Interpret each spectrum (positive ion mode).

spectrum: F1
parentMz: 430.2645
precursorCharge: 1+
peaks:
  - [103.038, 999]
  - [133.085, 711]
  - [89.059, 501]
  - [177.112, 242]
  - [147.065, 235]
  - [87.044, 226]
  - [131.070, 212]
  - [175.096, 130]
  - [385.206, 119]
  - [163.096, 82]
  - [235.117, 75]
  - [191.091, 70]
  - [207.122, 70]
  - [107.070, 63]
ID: Ion C18H40NO10+, likely [M+NH4]+ of C18H36O10; structure open. Retention 198 s.
Chance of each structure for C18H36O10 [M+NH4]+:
- CCOC(=O)COCCOCCOCCOCCOCCOCCOCCO (35%)
- COC(=O)CCOCCOCCOCCOCCOCCOCCOCCO (13%)
- something else (52%)
Peak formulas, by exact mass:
- 87.044 C4H7O2+
- 89.059 C4H9O2+
- 103.038 C4H7O3+
- 107.070 C4H11O3+
- 131.070 C6H11O3+
- 133.085 C6H13O3+
- 147.065 C6H11O4+
- 163.096 C7H15O4+
- 175.096 C8H15O4+
- 177.112 C8H17O4+
- 191.091 C8H15O5+
- 207.122 C9H19O5+
- 235.117 C10H19O6+

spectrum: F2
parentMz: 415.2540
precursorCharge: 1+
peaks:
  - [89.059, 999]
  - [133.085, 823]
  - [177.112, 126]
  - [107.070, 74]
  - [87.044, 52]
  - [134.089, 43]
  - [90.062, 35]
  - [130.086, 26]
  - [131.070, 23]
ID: Tentative: Nonaethylene glycol (C18H38O10, [M+H]+), OCCOCCOCCOCCOCCOCCOCCOCCOCCO, or a close isomer. Retention 208 s.
Peak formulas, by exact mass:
- 87.044 C4H7O2+
- 89.059 C4H9O2+
- 107.070 C4H11O3+
- 131.070 C6H11O3+
- 133.085 C6H13O3+
- 177.112 C8H17O4+

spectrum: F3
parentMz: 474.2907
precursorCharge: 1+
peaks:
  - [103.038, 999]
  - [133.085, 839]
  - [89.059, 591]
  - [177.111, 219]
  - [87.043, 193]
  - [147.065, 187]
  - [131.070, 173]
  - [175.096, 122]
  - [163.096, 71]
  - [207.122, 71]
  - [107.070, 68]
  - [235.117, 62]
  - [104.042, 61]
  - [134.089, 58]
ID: Ion C20H44NO11+, likely [M+NH4]+ of C20H40O11; structure open. Retention 211 s.
Chance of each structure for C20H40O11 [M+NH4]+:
- CCOC(=O)COCCOCCOCCOCCOCCOCCOCCOCCO (in silico) (19%)
- something else (81%)
Peak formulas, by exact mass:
- 87.043 C4H7O2+
- 89.059 C4H9O2+
- 103.038 C4H7O3+
- 107.070 C4H11O3+
- 131.070 C6H11O3+
- 133.085 C6H13O3+
- 147.065 C6H11O4+
- 163.096 C7H15O4+
- 175.096 C8H15O4+
- 177.111 C8H17O4+
- 207.122 C9H19O5+
- 235.117 C10H19O6+

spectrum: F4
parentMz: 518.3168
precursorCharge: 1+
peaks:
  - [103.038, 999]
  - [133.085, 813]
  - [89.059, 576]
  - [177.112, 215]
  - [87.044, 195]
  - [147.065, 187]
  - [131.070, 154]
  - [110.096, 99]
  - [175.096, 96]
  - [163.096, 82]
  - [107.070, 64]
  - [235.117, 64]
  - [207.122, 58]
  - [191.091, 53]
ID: Ion C22H48NO12+, likely [M+NH4]+ of C22H44O12; structure open. Retention 224 s.
Chance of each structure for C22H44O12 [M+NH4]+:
- CCOC(=O)COCCOCCOCCOCCOCCOCCOCCOCCOCCO (in silico) (20%)
- COC(=O)CCOCCOCCOCCOCCOCCOCCOCCOCCOCCO (3%)
- something else (77%)
Peak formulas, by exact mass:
- 87.044 C4H7O2+
- 89.059 C4H9O2+
- 103.038 C4H7O3+
- 107.070 C4H11O3+
- 131.070 C6H11O3+
- 133.085 C6H13O3+
- 147.065 C6H11O4+
- 163.096 C7H15O4+
- 175.096 C8H15O4+
- 177.112 C8H17O4+
- 191.091 C8H15O5+
- 207.122 C9H19O5+
- 235.117 C10H19O6+

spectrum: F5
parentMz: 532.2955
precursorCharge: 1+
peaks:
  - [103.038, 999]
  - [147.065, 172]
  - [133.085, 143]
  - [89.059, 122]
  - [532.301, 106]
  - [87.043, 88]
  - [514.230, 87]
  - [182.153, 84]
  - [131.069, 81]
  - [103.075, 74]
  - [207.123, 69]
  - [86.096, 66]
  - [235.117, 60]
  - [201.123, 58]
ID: Ion C22H46NO13+, likely [M+NH4]+ of C22H42O13; structure open. Retention 229 s.
Chance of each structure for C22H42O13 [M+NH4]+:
- COC(=O)CCOCCOCCOCCOCCOCCOCCOCCOCCOCC(=O)O (21%)
- O=CCOCCOCCOCCOCCOCCOCCOCCOCCOCCOCC(=O)O (18%)
- COC(=O)COCCOCCOCCOCCOCCOCCOCCOCCOCC(=O)OC (6%)
- CC(=O)OCCOCCOCCOCCOCCOCCOCCOCCOCCOCC(=O)O (6%)
- something else (49%)
Peak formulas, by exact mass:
- 87.043 C4H7O2+
- 89.059 C4H9O2+
- 103.038 C4H7O3+
- 103.075 C5H11O2+
- 131.069 C6H11O3+
- 133.085 C6H13O3+
- 147.065 C6H11O4+
- 182.153 C11H20NO+
- 235.117 C10H19O6+

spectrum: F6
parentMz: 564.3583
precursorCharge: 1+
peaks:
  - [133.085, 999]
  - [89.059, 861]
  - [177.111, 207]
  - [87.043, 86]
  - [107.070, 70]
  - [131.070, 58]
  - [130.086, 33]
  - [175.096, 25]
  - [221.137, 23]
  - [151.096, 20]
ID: [M+NH4]+ of C24H50O13. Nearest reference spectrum dodecaethylene glycol, O(CCOCCOCCOCCOCCOCCO)CCOCCOCCOCCOCCOCCO; the fit is partial, so an isomer is as likely. Retention 240 s.
Peak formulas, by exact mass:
- 87.043 C4H7O2+
- 89.059 C4H9O2+
- 131.070 C6H11O3+
- 133.085 C6H13O3+
- 175.096 C8H15O4+
- 177.111 C8H17O4+
- 221.137 C10H21O5+

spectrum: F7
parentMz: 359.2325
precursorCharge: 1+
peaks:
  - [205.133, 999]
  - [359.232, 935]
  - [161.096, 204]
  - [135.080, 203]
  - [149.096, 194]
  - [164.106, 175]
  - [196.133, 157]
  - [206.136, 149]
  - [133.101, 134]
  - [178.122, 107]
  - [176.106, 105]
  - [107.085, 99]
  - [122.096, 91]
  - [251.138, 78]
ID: Ion formula C21H31N2O3+; adduct and structure open. Retention 280 s.
Peak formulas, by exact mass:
- 107.085 C8H11+
- 122.096 C8H12N+
- 133.101 C10H13+
- 135.080 C9H11O+
- 149.096 C10H13O+
- 161.096 C11H13O+
- 164.106 C10H14NO+
- 176.106 C11H14NO+
- 178.122 C11H16NO+
- 196.133 C11H18NO2+
- 205.133 C12H17N2O+
- 251.138 C13H19N2O3+
- 359.232 C21H31N2O3+ precursor

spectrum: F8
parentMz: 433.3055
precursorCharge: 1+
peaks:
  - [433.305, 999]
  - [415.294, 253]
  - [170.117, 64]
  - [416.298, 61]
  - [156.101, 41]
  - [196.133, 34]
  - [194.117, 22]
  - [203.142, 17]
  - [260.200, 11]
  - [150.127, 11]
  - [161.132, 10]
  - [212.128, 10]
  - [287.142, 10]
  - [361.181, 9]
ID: Ion formula C25H41N2O4+; adduct and structure open. Retention 296 s.
Peak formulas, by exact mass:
- 150.127 C10H16N+
- 156.101 C8H14NO2+
- 161.132 C12H17+
- 170.117 C9H16NO2+
- 194.117 C11H16NO2+
- 196.133 C11H18NO2+
- 203.142 C14H19O+
- 260.200 C17H26NO+
- 415.294 C25H39N2O3+ loss of H2O
- 433.305 C25H41N2O4+ precursor

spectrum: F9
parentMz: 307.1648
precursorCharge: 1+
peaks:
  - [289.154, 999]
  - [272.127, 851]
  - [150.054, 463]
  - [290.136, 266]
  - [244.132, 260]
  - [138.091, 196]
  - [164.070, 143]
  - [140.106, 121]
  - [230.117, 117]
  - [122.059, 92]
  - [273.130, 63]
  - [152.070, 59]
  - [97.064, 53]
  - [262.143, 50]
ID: Ion formula C16H23N2O4+; adduct and structure open. Retention 296 s.
Peak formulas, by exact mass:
- 97.064 C6H9O+
- 122.059 C7H8NO+
- 138.091 C8H12NO+
- 140.106 C8H14NO+
- 150.054 C8H8NO2+
- 152.070 C8H10NO2+
- 164.070 C9H10NO2+
- 230.117 C14H16NO2+ loss of C2H7NO2
- 244.132 C15H18NO2+ loss of CH5NO2
- 262.143 C15H20NO3+ loss of CH3NO
- 272.127 C16H18NO3+ loss of H2O + NH3
- 289.154 C16H21N2O3+ loss of H2O

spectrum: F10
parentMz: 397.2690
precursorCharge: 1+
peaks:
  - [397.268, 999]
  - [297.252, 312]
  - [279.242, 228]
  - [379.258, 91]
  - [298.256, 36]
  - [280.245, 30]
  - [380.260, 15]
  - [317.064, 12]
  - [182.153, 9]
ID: Best ion formula, uncertain: C21H37N2O5+. Retention 313 s.
Peak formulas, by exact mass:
- 279.242 C17H31N2O+
- 297.252 C17H33N2O2+
- 379.258 C21H35N2O4+ loss of H2O
- 397.268 C21H37N2O5+ precursor

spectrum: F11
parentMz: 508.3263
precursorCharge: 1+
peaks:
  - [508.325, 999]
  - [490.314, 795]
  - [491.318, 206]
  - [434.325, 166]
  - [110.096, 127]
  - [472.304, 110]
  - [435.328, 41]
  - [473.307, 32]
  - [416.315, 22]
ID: Ion formula C28H46NO7+; adduct and structure open. Retention 327 s.
Peak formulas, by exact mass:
- 110.096 C7H12N+
- 434.325 C26H44NO4+ loss of C2H2O3
- 472.304 C28H42NO5+ loss of 2 H2O
- 490.314 C28H44NO6+ loss of H2O
- 508.325 C28H46NO7+ precursor

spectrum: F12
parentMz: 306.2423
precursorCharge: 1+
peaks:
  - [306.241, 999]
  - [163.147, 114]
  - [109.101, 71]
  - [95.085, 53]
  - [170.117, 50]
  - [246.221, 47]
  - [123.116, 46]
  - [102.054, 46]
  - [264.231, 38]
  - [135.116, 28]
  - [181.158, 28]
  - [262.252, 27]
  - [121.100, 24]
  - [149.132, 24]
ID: Ion formula C19H32NO2+; adduct and structure open. Retention 330 s.
Peak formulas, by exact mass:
- 95.085 C7H11+
- 102.054 C4H8NO2+
- 109.101 C8H13+
- 121.100 C9H13+
- 123.116 C9H15+
- 135.116 C10H15+
- 149.132 C11H17+
- 163.147 C12H19+
- 170.117 C9H16NO2+
- 181.158 C12H21O+
- 246.221 C17H28N+ loss of C2H4O2
- 262.252 C18H32N+ loss of CO2
- 264.231 C17H30NO+ loss of C2H2O
- 306.241 C19H32NO2+ precursor

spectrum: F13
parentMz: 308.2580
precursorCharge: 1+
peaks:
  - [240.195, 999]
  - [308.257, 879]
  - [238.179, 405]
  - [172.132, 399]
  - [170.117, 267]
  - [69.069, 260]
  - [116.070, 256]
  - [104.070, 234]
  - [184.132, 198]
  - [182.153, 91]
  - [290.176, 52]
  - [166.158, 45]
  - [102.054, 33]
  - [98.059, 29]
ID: Ion formula C19H34NO2+; adduct and structure open. Retention 356 s.
Peak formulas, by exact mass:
- 69.069 C5H9+
- 104.070 C4H10NO2+
- 116.070 C5H10NO2+
- 166.158 C11H20N+
- 170.117 C9H16NO2+
- 172.132 C9H18NO2+
- 182.153 C11H20NO+
- 184.132 C10H18NO2+
- 238.179 C14H24NO2+ loss of C5H10
- 240.195 C14H26NO2+ loss of C5H8
- 308.257 C19H34NO2+ precursor

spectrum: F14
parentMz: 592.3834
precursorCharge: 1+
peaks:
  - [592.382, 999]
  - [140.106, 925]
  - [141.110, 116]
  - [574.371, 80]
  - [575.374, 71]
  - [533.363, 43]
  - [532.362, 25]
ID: Ion formula C33H54NO8+; adduct and structure open. Retention 360 s.
Peak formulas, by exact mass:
- 140.106 C8H14NO+
- 574.371 C33H52NO7+ loss of H2O
- 592.382 C33H54NO8+ precursor

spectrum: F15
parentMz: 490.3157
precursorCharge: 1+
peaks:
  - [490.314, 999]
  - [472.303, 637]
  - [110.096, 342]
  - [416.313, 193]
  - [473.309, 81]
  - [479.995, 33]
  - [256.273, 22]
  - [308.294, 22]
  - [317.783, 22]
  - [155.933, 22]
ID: Ion formula C28H44NO6+; adduct and structure open. Retention 363 s.
Peak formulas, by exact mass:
- 110.096 C7H12N+
- 416.313 C26H42NO3+ loss of C2H2O3
- 472.303 C28H42NO5+ loss of H2O
- 490.314 C28H44NO6+ precursor

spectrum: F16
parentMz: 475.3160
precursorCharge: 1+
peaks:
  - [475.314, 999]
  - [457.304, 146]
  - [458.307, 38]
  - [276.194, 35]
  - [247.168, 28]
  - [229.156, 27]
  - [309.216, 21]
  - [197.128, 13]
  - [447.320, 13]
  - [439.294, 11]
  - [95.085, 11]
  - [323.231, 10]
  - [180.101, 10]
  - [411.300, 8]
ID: Ion formula C27H43N2O5+; adduct and structure open. Retention 377 s.
Peak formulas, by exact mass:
- 95.085 C7H11+
- 180.101 C10H14NO2+
- 197.128 C10H17N2O2+
- 247.168 C16H23O2+
- 276.194 C17H26NO2+
- 309.216 C17H29N2O3+
- 323.231 C18H31N2O3+
- 439.294 C27H39N2O3+ loss of 2 H2O
- 447.320 C26H43N2O4+ loss of CO
- 457.304 C27H41N2O4+ loss of H2O
- 475.314 C27H43N2O5+ precursor

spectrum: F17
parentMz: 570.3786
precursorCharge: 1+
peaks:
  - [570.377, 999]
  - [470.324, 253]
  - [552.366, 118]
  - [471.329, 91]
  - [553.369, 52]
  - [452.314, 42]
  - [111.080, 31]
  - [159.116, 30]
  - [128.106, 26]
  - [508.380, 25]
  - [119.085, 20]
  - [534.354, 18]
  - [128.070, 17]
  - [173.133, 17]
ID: Ion formula C34H52NO6+; adduct and structure open. Retention 385 s.
Peak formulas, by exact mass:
- 111.080 C7H11O+
- 119.085 C9H11+
- 128.070 C6H10NO2+
- 128.106 C7H14NO+
- 159.116 C12H15+
- 452.314 C29H42NO3+
- 470.324 C29H44NO4+
- 534.354 C34H48NO4+ loss of 2 H2O
- 552.366 C34H50NO5+ loss of H2O
- 570.377 C34H52NO6+ precursor

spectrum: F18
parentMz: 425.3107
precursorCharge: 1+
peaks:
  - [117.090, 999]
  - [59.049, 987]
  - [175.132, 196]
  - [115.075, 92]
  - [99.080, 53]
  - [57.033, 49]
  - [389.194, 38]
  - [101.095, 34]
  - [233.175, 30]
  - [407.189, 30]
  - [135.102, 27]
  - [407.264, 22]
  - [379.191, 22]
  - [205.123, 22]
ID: Tentative: PPG (7) (C21H44O8, [M+H]+), CC(O)COC(C)COC(C)COC(C)COC(C)COC(C)COC(C)CO, or a close isomer. Retention 389 s.
Peak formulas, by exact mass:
- 57.033 C3H5O+
- 59.049 C3H7O+
- 99.080 C6H11O+
- 115.075 C6H11O2+
- 117.090 C6H13O2+
- 175.132 C9H19O3+

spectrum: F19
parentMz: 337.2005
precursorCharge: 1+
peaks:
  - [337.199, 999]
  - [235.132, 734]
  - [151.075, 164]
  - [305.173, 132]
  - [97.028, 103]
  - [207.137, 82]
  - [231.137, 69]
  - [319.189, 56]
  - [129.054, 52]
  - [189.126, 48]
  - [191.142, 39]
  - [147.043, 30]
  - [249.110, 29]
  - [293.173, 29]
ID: Ion formula C19H29O5+; adduct and structure open. Retention 394 s.
Peak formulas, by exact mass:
- 97.028 C5H5O2+
- 129.054 C6H9O3+
- 147.043 C9H7O2+
- 151.075 C9H11O2+
- 189.126 C13H17O+
- 191.142 C13H19O+
- 207.137 C13H19O2+
- 231.137 C15H19O2+
- 235.132 C14H19O3+
- 305.173 C18H25O4+ loss of CH4O
- 319.189 C19H27O4+ loss of H2O
- 337.199 C19H29O5+ precursor

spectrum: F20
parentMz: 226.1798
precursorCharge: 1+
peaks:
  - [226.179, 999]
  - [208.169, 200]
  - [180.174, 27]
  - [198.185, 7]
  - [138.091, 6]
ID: Ion formula C13H24NO2+; adduct and structure open. Retention 395 s.
Peak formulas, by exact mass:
- 180.174 C12H22N+ loss of CH2O2
- 208.169 C13H22NO+ loss of H2O
- 226.179 C13H24NO2+ precursor

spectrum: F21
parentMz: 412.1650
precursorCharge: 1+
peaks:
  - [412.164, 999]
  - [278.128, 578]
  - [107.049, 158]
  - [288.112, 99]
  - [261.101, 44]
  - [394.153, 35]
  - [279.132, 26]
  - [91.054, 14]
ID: [M+H]+ of Coelenteramide (C25H21N3O3); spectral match. O=C(Cc1ccc(O)cc1)Nc1ncc(-c2ccc(O)cc2)nc1Cc1ccccc1. Retention 411 s.
Peak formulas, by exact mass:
- 91.054 C7H7+ benzyl/tropylium
- 107.049 C7H7O+ hydroxybenzyl
- 261.101 C17H13N2O+
- 278.128 C17H16N3O+
- 288.112 C18H14N3O+
- 394.153 C25H20N3O2+ loss of H2O
- 412.164 C25H22N3O3+ precursor

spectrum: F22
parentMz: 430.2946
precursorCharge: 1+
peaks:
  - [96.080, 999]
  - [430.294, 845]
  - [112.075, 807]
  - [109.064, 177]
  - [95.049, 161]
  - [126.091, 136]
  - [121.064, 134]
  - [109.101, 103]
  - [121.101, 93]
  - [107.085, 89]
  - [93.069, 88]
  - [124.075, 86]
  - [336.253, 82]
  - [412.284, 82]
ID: Ion formula C26H40NO4+; adduct and structure open. Retention 418 s.
Peak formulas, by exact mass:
- 93.069 C7H9+
- 95.049 C6H7O+
- 96.080 C6H10N+
- 107.085 C8H11+
- 109.064 C7H9O+
- 109.101 C8H13+
- 112.075 C6H10NO+
- 121.064 C8H9O+
- 121.101 C9H13+
- 124.075 C7H10NO+
- 126.091 C7H12NO+
- 336.253 C20H34NO3+ loss of C6H6O
- 430.294 C26H40NO4+ precursor

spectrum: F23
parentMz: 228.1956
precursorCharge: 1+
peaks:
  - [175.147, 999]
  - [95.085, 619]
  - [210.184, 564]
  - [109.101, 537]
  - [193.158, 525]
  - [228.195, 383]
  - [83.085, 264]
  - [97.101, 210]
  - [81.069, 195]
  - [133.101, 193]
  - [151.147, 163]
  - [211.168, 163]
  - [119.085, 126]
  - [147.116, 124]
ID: Ion formula C13H26NO2+; adduct and structure open. Likely class: Fatty Acyls. Retention 432 s.
Peak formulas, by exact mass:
- 81.069 C6H9+
- 83.085 C6H11+
- 95.085 C7H11+
- 97.101 C7H13+
- 109.101 C8H13+
- 119.085 C9H11+
- 133.101 C10H13+ loss of C3H13NO2
- 147.116 C11H15+ loss of C2H11NO2
- 151.147 C11H19+ loss of C2H7NO2
- 175.147 C13H19+ loss of 2 H2O + NH3
- 193.158 C13H21O+ loss of H2O + NH3
- 210.184 C13H24NO+ loss of H2O
- 211.168 C13H23O2+ loss of NH3
- 228.195 C13H26NO2+ precursor

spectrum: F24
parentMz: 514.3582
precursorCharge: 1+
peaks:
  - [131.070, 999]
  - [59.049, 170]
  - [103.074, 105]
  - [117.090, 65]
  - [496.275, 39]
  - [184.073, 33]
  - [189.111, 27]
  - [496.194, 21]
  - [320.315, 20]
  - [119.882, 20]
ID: Ion C24H52NO10+, likely [M+NH4]+ of C24H48O10; structure open. Retention 435 s.
Chance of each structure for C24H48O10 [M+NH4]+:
- CC(O)COC(C)COC(C)COC(C)COC(C)COC(C)COC(C)COC(C)C(=O)O (in silico) (16%)
- CC(O)COC(C)COC(C)COC(C)C(=O)OC(C)COC(C)COC(C)COC(C)CO (8%)
- CC(O)COC(C)COC(C)COC(C)COC(C)COC(C)COC(C)COCCC(=O)O (4%)
- something else (72%)
Peak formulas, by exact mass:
- 59.049 C3H7O+
- 103.074 C5H11O2+
- 117.090 C6H13O2+
- 131.070 C6H11O3+

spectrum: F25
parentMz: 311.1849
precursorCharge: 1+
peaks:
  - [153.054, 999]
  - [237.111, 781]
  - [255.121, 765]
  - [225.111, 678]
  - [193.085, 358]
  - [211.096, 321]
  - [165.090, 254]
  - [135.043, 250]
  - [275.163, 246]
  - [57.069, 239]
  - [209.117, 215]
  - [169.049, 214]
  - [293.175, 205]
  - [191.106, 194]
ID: Ion formula C17H27O5+; adduct and structure open. Retention 452 s.
Peak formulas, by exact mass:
- 57.069 C4H9+
- 135.043 C8H7O2+
- 153.054 C8H9O3+
- 165.090 C10H13O2+
- 169.049 C8H9O4+
- 191.106 C12H15O2+
- 193.085 C11H13O3+
- 209.117 C12H17O3+
- 211.096 C11H15O4+
- 225.111 C12H17O4+ loss of C5H10O
- 237.111 C13H17O4+ loss of C4H10O
- 255.121 C13H19O5+ loss of C4H8
- 275.163 C17H23O3+ loss of 2 H2O

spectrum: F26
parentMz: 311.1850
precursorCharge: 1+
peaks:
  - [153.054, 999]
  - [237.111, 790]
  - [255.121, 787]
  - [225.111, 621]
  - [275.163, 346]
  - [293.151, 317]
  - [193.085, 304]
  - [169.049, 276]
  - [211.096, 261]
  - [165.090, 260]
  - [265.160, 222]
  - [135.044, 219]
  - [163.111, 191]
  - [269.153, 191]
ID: Ion formula C17H27O5+; adduct and structure open. Retention 453 s.
Peak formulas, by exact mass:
- 135.044 C8H7O2+
- 153.054 C8H9O3+
- 163.111 C11H15O+
- 165.090 C10H13O2+
- 169.049 C8H9O4+
- 193.085 C11H13O3+
- 211.096 C11H15O4+
- 225.111 C12H17O4+ loss of C5H10O
- 237.111 C13H17O4+ loss of C4H10O
- 255.121 C13H19O5+ loss of C4H8
- 275.163 C17H23O3+ loss of 2 H2O

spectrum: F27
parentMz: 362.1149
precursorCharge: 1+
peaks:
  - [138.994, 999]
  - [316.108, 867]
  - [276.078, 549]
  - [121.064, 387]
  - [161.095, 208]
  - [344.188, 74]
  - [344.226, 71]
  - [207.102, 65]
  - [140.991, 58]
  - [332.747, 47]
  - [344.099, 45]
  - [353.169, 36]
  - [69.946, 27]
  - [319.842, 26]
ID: [M+H]+, C19H20ClNO4, c1cc(Cl)ccc1C(=O)NCCc1ccc(OC(C)(C)C(=O)O)cc1, bezafibrate [level 2]. Retention 457 s.
Peak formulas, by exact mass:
- 121.064 C8H9O+
- 138.994 C7H4ClO+
- 161.095 C11H13O+
- 276.078 C15H15ClNO2+ loss of C4H6O2
- 316.108 C18H19ClNO2+ loss of CH2O2

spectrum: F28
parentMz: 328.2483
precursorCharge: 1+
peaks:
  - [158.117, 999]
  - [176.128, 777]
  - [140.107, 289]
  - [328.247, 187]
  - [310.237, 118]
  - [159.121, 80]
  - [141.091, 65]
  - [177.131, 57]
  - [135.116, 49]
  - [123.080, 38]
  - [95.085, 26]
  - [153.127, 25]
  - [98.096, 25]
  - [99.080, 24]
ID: Level 2: C18H33NO4 | [M+H]+ | C1CCCC(=O)NC(CC(C)C)C(O)CC(=O)OC(C)CCC1. Retention 470 s.
Peak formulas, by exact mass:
- 123.080 C8H11O+
- 135.116 C10H15+
- 140.107 C8H14NO+
- 158.117 C8H16NO2+
- 176.128 C8H18NO3+
- 310.237 C18H32NO3+ loss of H2O
- 328.247 C18H34NO4+ precursor

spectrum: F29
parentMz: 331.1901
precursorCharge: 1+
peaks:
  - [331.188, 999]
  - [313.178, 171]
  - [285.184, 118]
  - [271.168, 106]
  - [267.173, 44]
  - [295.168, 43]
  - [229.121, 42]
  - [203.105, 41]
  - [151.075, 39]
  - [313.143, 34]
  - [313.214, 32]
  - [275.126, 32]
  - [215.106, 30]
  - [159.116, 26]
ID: Ion formula C20H27O4+; adduct and structure open. Retention 476 s.
Peak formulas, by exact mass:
- 151.075 C9H11O2+
- 159.116 C12H15+
- 203.105 C13H15O2+
- 215.106 C14H15O2+
- 229.121 C15H17O2+
- 267.173 C19H23O+ loss of CH2O2 + H2O
- 271.168 C18H23O2+ loss of C2H4O2
- 275.126 C16H19O4+ loss of C4H8
- 285.184 C19H25O2+ loss of CH2O2
- 295.168 C20H23O2+ loss of 2 H2O
- 313.178 C20H25O3+ loss of H2O
- 331.188 C20H27O4+ precursor

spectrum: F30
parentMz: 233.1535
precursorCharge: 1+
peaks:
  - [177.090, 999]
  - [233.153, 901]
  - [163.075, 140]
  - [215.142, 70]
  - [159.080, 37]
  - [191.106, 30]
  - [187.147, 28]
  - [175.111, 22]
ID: Ion formula C15H21O2+; adduct and structure open. Retention 495 s.
Peak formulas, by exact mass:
- 163.075 C10H11O2+ loss of C5H10
- 177.090 C11H13O2+ loss of C4H8
- 215.142 C15H19O+ loss of H2O
- 233.153 C15H21O2+ precursor

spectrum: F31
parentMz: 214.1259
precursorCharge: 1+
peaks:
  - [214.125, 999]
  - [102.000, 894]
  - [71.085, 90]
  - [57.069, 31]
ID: [M+H]+ of C11H19NOS: Octhilinone, CCCCCCCCn1sccc1=O. Retention 496 s.
Chance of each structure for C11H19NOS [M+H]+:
- Octhilinone, CCCCCCCCn1sccc1=O (97%)
- something else (3%)
Peak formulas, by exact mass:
- 71.085 C5H11+
- 102.000 C3H4NOS+
- 214.125 C11H20NOS+ precursor

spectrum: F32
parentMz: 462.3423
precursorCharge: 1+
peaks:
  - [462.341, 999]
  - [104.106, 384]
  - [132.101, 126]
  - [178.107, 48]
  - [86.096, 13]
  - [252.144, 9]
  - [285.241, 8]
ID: Ion formula C24H48NO7+; adduct and structure open. Retention 512 s.
Peak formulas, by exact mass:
- 104.106 C5H14NO+
- 132.101 C6H14NO2+
- 178.107 C7H16NO4+
- 462.341 C24H48NO7+ precursor

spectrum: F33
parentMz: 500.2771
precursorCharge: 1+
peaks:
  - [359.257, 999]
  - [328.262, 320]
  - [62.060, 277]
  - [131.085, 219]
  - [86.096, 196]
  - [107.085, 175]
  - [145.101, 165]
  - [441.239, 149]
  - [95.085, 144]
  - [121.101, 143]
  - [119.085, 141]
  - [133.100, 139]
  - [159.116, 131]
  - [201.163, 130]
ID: [M+H]+ of LPE 20:5, C25H42NO7P (rule-based lipid annotation). Double-bond position and branching are not determined. Retention 523 s.
Peak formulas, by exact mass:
- 62.060 C2H8NO+
- 95.085 C7H11+
- 107.085 C8H11+
- 119.085 C9H11+
- 121.101 C9H13+
- 131.085 C10H11+
- 133.100 C10H13+
- 145.101 C11H13+
- 159.116 C12H15+
- 201.163 C15H21+
- 328.262 C22H34NO+
- 359.257 C23H35O3+

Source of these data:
Source given for the study: environmental samples
Acquired on: LTQ Orbitrap Elite
Sample: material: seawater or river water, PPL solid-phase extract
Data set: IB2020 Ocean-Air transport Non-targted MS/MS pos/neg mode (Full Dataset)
